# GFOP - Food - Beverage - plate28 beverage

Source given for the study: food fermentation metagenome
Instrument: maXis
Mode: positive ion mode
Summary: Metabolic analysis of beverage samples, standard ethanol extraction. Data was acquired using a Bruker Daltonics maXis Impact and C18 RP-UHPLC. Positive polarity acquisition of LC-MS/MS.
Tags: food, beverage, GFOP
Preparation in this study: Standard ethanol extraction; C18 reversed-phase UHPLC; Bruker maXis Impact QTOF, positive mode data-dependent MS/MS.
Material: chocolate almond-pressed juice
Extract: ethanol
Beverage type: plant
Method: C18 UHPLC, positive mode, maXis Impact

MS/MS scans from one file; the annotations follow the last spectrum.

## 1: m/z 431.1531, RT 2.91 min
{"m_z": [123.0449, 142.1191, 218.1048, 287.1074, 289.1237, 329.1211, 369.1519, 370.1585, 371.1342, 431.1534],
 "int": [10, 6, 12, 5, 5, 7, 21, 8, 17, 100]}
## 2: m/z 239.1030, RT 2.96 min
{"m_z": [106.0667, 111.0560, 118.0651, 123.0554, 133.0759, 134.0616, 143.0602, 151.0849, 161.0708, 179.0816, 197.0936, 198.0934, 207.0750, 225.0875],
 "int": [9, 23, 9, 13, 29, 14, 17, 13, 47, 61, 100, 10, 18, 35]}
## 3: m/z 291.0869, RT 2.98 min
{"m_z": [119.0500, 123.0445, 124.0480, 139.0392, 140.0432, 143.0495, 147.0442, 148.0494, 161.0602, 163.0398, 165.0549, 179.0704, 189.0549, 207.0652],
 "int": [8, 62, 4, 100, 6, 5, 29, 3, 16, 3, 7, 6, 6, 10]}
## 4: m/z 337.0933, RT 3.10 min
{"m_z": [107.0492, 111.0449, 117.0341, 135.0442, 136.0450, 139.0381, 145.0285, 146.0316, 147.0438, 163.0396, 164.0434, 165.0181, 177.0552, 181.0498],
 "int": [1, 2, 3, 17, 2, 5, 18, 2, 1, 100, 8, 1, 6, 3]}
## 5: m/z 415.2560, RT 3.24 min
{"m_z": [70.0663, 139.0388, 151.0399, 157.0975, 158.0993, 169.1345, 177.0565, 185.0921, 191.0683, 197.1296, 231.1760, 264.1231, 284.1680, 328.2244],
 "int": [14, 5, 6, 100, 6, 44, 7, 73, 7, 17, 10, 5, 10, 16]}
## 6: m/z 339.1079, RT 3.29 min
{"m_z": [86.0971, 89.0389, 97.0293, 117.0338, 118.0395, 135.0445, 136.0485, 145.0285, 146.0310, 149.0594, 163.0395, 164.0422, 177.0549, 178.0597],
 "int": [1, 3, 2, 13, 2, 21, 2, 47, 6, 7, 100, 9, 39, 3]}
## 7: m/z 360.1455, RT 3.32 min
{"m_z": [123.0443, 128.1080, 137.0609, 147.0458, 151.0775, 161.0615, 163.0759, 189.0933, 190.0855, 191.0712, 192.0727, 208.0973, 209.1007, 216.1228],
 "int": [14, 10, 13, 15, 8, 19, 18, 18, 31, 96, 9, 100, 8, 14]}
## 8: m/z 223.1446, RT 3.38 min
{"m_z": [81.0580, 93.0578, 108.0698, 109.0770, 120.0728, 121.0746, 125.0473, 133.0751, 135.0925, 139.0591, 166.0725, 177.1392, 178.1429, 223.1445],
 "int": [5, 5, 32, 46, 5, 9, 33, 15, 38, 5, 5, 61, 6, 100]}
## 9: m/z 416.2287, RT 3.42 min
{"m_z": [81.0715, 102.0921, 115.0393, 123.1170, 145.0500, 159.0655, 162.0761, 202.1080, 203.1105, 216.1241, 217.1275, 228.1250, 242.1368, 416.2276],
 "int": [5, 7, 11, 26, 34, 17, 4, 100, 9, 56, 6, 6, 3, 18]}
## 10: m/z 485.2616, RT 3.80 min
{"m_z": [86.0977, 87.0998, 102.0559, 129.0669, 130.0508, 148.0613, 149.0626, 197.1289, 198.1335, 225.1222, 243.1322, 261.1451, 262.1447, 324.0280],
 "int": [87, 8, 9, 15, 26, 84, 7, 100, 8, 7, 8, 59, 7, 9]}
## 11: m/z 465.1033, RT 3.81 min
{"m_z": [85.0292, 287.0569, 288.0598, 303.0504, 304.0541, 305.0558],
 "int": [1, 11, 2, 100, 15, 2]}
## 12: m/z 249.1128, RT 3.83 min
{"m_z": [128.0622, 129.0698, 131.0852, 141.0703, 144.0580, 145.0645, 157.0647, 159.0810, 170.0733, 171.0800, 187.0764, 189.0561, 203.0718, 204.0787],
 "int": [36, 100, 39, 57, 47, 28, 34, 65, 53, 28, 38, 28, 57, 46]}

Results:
1 (431.1531): Ion C17H28NaO11+, likely [M+Na]+ of C17H28O11; structure open.
Peak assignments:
123.0449 = C7H7O2+
329.1211 = C13H22NaO8+
369.1519 = C16H26NaO8+ (CH2O3 lost)
431.1534 = precursor
2 (239.1030): Ion C11H15N2O4+, likely [M+H]+ of C11H14N2O4; structure open.
Ranked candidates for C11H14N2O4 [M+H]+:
4-[(2-methoxycarbonyl-4-pyridinyl)amino]butanoic acid, COC(=O)c1cc(NCCCC(=O)O)ccn1 0.27
something else 0.73
Peak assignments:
111.0560 = C5H7N2O+
118.0651 = C8H8N+
123.0554 = C6H7N2O+
133.0759 = C8H9N2+
143.0602 = C9H7N2+ (C2H8O4 lost)
161.0708 = C9H9N2O+ (C2H6O3 lost)
179.0816 = C9H11N2O2+ (C2H4O2 lost)
197.0936 = C9H13N2O3+ (C2H2O lost)
225.0875 = C10H13N2O4+ (CH2 lost)
3 (291.0869): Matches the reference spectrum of epicatechin. Formula C15H14O6, ion [M+H]+, structure Oc1cc(O)c2c(c1)OC(c1ccc(O)c(O)c1)C(O)C2. The isomer 3`,4,4`,5,7-Pentahydroxyflavan (Oc1cc(O)c2c(c1)OC(c1ccc(O)c(O)c1)CC2O) fits about as well.
Peak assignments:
119.0500 = C8H7O+
123.0445 = C7H7O2+
139.0392 = C7H7O3+
143.0495 = C10H7O+
147.0442 = C9H7O2+
161.0602 = C10H9O2+
163.0398 = C9H7O3+
165.0549 = C9H9O3+
179.0704 = C10H11O3+
189.0549 = C11H9O3+
207.0652 = C11H11O4+ (C4H4O2 lost)
4 (337.0933): Ion C16H17O8+, likely [M+H]+ of C16H16O8; structure open.
Ranked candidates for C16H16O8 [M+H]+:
Dactylifric acid, O=C(C=Cc1ccc(O)c(O)c1)OC1C=C(C(=O)O)CC(O)C1O 0.14
3-Caffeoylquinic acid lactone, O=C(C=Cc1ccc(O)c(O)c1)OC1CC2(O)CC(OC2=O)C1O 0.09
4-o-caffeoylshikimic acid, O=C(C=Cc1ccc(O)c(O)c1)OC1C(O)C=C(C(=O)O)CC1O 0.07
O=C(C=Cc1ccc(O)c(O)c1)OC12CC(O)C(O)C(C1)OC2=O 0.05
something else 0.65
Peak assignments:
135.0442 = C8H7O2+
145.0285 = C9H5O2+
163.0396 = C9H7O3+
177.0552 = C10H9O3+
5 (415.2560): Ion C19H35N4O6+, likely [M+H]+ of C19H34N4O6; structure open.
Ranked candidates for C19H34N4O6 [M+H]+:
CC(C)CC(NC(=O)C(NC(=O)C1CCCN1C(=O)C(N)CO)C(C)C)C(=O)O (in silico) 0.09
CCC(C)C(NC(=O)C(NC(=O)C1CCCN1C(=O)C(N)CO)C(C)C)C(=O)O (in silico) 0.04
something else 0.87
Peak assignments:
70.0663 = C4H8N+
139.0388 = C7H7O3+
151.0399 = C8H7O3+
157.0975 = C7H13N2O2+
169.1345 = C9H17N2O+
185.0921 = C8H13N2O3+
197.1296 = C10H17N2O2+
231.1760 = C16H23O+
328.2244 = C16H30N3O4+ (C3H5NO2 lost)
6 (339.1079): Ion formula C16H19O8+; adduct and structure open.
Peak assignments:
117.0338 = C8H5O+
135.0445 = C8H7O2+
145.0285 = C9H5O2+
149.0594 = C9H9O2+
163.0395 = C9H7O3+
177.0549 = C10H9O3+
7 (360.1455): Ion C19H22NO6+, likely [M+H]+ of C19H21NO6; structure open. Class: Flavonoids.
Ranked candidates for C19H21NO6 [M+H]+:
Oc1ccc(C2Oc3cc(O)c(C4CCCN4)c(O)c3CC2O)cc1O (in silico) 0.12
Oc1ccc(C2Oc3c(c(O)cc(O)c3C3CCCN3)CC2O)cc1O (in silico) 0.03
something else 0.85
Peak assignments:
123.0443 = C7H7O2+
128.1080 = C7H14NO+
137.0609 = C8H9O2+
163.0759 = C10H11O2+
191.0712 = C11H11O3+
208.0973 = C11H14NO3+
8 (223.1446): Ion formula C12H19N2O2+; adduct and structure open. Class: Carboxylic acids and derivatives.
Peak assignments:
109.0770 = C6H9N2+
125.0473 = C6H7NO2+•
135.0925 = C8H11N2+ (C4H8O2 lost)
177.1392 = C11H17N2+ (CH2O2 lost)
223.1445 = precursor
9 (416.2287): Ion C20H34NO8+, likely [M+H]+ of C20H33NO8; structure open.
Ranked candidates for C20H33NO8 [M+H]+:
COC(=O)CCC(=O)OC1CC(C)(C)N(CCOC(=O)CCC(=O)O)C(C)(C)C1 (in silico) 0.21
something else 0.79
Peak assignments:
102.0921 = C5H12NO+
115.0393 = C5H7O3+
123.1170 = C9H15+
145.0500 = C6H9O4+
159.0655 = C7H11O4+
202.1080 = C9H16NO4+
216.1241 = C10H18NO4+
416.2276 = precursor
10 (485.2616): Ion formula C22H37N4O8+; adduct and structure open.
Peak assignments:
102.0559 = C4H8NO2+
129.0669 = C5H9N2O2+
130.0508 = C5H8NO3+
148.0613 = C5H10NO4+
197.1289 = C10H17N2O2+
261.1451 = C11H21N2O5+
262.1447 = C15H20NO3+
11 (465.1033): Ion formula C21H21O12+; adduct and structure open. Class: Flavonoids.
Peak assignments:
287.0569 = C15H11O6+
303.0504 = C15H11O7+
12 (249.1128): Ion formula C14H17O4+; adduct and structure open.
Peak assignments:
128.0622 = C10H8+•
129.0698 = C10H9+
131.0852 = C10H11+
141.0703 = C11H9+
144.0580 = C10H8O+•
145.0645 = C10H9O+
157.0647 = C11H9O+ (C3H8O3 lost)
159.0810 = C11H11O+ (C3H6O3 lost)
170.0733 = C12H10O+•
187.0764 = C12H11O2+ (C2H6O2 lost)
189.0561 = C11H9O3+ (C3H8O lost)
203.0718 = C12H11O3+ (C2H6O lost)
204.0787 = C12H12O3+•
